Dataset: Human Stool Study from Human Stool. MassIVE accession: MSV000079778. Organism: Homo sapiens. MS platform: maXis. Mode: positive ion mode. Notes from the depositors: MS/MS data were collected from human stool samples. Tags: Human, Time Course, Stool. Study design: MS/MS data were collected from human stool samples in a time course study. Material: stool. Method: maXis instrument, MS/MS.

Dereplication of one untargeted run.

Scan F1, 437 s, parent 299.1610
105.070[17] "C8H9+"
107.050[100] "C7H7O+"
132.055[13]
133.063[62] "C9H9O+"
145.063[20] "C10H9O+"
147.080[48] "C10H11O+"
161.095[18] "C11H13O+"
173.093[29]
174.098[12]
187.110[14] "C13H15O+"
Call: Ion formula C19H23O3+; adduct and structure open. (p = 1.00)

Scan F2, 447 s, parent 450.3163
147.116[35] "C11H15+"
159.116[33] "C12H15+"
213.160[32]
215.177[41] "C16H23+"
229.159[41] "C16H21O+"
297.215[28]
321.255[61] "C24H33+"
339.265[72] "C24H35O+"
414.295[100] "C26H40NO3+"
415.304[36]
Call: glycodeoxycholic acid, CC(CCC(=O)NCC(=O)O)C1CCC2C3CCC4CC(O)CCC4(C)C3CC(O)C12C or a close isomer (C26H43NO5, [M+H]+). Class: Steroids and steroid derivatives. (p = 0.96).
Structure candidates for C26H43NO5 [M+H]+, most likely first: 0.47 glycodeoxycholic acid, CC(CCC(=O)NCC(=O)O)C1CCC2C3CCC4CC(O)CCC4(C)C3CC(O)C12C | 0.11 Glycoursodeoxycholic acid, CC(CCC(=O)NCC(=O)O)C1CCC2C3C(O)CC4CC(O)CCC4(C)C3CCC12C | 0.05 Glycohyodeoxycholic acid, CC(CCC(=O)NCC(=O)O)C1CCC2C3CC(O)C4CC(O)CCC4(C)C3CCC12C | 0.37 none of these

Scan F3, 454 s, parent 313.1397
93.071[9] "C7H9+"
103.054[14] "C8H7+"
107.049[56] "C7H7O+"
108.055[6]
121.064[100] "C8H9O+"
122.068[19]
135.113[4]
147.078[12]
149.058[47] "C9H9O2+"
150.059[6]
Call: Ion C19H21O4+, likely [M+H]+ of C19H20O4; structure open. (p = 0.91).
Structure candidates for C19H20O4 [M+H]+, most likely first: 0.16 O=C(CCc1cccc(O)c1)CC(=O)CCc1cccc(O)c1 (in silico) | 0.84 none of these

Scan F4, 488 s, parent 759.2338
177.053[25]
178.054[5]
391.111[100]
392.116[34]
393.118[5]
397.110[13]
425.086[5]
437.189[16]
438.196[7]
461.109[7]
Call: Ion formula C42H40NaO12+; adduct and structure open. Class: Diarylheptanoids. (p = 0.99)

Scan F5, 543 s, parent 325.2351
95.049[27] "C6H7O+"
109.067[43]
109.102[35] "C8H13+"
121.100[52] "C9H13+"
135.083[29]
163.144[45]
165.125[100] "C11H17O+"
181.156[50] "C12H21O+"
261.218[70] "C18H29O+"
307.222[46] "C19H31O3+"
Call: Tentative composition C19H33O4+. (p = 0.84)

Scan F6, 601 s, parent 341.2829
107.086[41] "C8H11+"
133.100[55] "C10H13+"
149.130[38] "C11H17+"
157.100[41] "C12H13+"
159.116[45] "C12H15+"
187.148[67] "C14H19+"
213.163[71] "C16H21+"
229.194[39] "C17H25+"
275.150[38]
323.271[100] "C24H35+"
Call: Ion formula C24H37O+; adduct and structure open. Class: Steroids and steroid derivatives. (p = 1.00)
